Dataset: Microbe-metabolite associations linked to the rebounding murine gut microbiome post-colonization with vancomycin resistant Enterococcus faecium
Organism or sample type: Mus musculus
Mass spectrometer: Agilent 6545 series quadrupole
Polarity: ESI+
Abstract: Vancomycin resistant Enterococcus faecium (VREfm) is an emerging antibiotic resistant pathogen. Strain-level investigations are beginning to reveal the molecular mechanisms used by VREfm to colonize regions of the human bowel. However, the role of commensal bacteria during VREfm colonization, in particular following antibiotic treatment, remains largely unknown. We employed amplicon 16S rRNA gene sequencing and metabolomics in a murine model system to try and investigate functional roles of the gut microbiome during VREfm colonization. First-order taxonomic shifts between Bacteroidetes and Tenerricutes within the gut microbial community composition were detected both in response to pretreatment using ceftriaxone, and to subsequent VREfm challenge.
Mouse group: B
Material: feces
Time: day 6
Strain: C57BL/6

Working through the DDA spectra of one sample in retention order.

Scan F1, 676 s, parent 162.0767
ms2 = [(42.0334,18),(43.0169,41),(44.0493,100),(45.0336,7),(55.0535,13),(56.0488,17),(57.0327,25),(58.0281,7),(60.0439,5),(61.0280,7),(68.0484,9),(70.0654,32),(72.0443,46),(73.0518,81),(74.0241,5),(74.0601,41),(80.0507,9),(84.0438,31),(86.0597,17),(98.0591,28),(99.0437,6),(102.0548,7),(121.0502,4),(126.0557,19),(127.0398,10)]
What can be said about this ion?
Composition C6H12NO4+; not identified further. Estimated probability 0.99.

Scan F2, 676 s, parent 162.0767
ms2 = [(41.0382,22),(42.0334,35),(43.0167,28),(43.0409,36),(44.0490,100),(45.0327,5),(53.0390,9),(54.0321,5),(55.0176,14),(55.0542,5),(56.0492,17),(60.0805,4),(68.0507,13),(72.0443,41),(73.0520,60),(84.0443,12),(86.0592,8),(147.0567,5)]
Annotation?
Composition C6H12NO4+; not identified further. Estimated probability 0.99.

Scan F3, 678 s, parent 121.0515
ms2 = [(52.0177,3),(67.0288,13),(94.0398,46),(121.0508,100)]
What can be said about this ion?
[M+H]+ of Purine (C5H4N4); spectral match. c1ncc2nc[nH]c2n1

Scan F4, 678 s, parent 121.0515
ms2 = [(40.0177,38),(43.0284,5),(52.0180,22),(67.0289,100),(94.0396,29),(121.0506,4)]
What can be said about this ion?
Putatively Purine (C5H4N4, [M+H]+): c1ncc2nc[nH]c2n1

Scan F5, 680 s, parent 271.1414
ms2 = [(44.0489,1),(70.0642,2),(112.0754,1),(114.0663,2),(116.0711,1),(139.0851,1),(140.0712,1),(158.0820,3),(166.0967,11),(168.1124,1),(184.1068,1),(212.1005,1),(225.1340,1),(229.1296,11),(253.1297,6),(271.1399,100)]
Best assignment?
Likely formula C11H18N4O4 ([M+H]+, ion C11H19N4O4+). Class: Carboxylic acids and derivatives. Estimated probability 0.97.
Chance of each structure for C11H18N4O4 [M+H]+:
CC(=O)NC(CCCN=C1NC(=O)C(C)N1)C(=O)O (in silico) (20%)
none of these (80%)

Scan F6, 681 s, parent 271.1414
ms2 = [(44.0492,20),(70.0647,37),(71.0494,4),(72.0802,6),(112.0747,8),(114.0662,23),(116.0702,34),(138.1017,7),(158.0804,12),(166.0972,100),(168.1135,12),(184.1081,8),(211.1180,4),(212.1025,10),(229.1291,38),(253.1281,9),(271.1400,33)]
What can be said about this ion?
Likely formula C11H18N4O4 ([M+H]+, ion C11H19N4O4+). Estimated probability 0.99.
Chance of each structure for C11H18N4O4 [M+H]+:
CC(=O)NC(CCCN=C1NC(=O)C(C)N1)C(=O)O (in silico) (20%)
none of these (80%)

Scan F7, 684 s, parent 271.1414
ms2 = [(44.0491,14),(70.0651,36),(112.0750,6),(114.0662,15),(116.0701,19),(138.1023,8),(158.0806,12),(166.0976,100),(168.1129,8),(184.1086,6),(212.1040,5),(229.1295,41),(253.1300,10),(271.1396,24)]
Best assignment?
Assigned ions: 229.1295 C9H17N4O3+, 166.0976 C8H12N3O+, 70.0651 C4H8N+. Likely formula C11H18N4O4 ([M+H]+, ion C11H19N4O4+). Class: Carboxylic acids and derivatives. Estimated probability 0.99.
Chance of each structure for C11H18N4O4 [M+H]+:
CC(=O)NC(CCCN=C1NC(=O)C(C)N1)C(=O)O (in silico) (20%)
none of these (80%)

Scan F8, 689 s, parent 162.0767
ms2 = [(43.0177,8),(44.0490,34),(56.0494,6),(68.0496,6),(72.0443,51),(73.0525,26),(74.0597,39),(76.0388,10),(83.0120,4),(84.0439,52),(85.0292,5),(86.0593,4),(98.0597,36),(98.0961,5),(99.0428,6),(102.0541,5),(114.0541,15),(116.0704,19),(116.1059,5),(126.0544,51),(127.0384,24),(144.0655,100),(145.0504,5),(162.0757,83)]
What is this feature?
Composition C6H12NO4+; not identified further. Estimated probability 1.00.
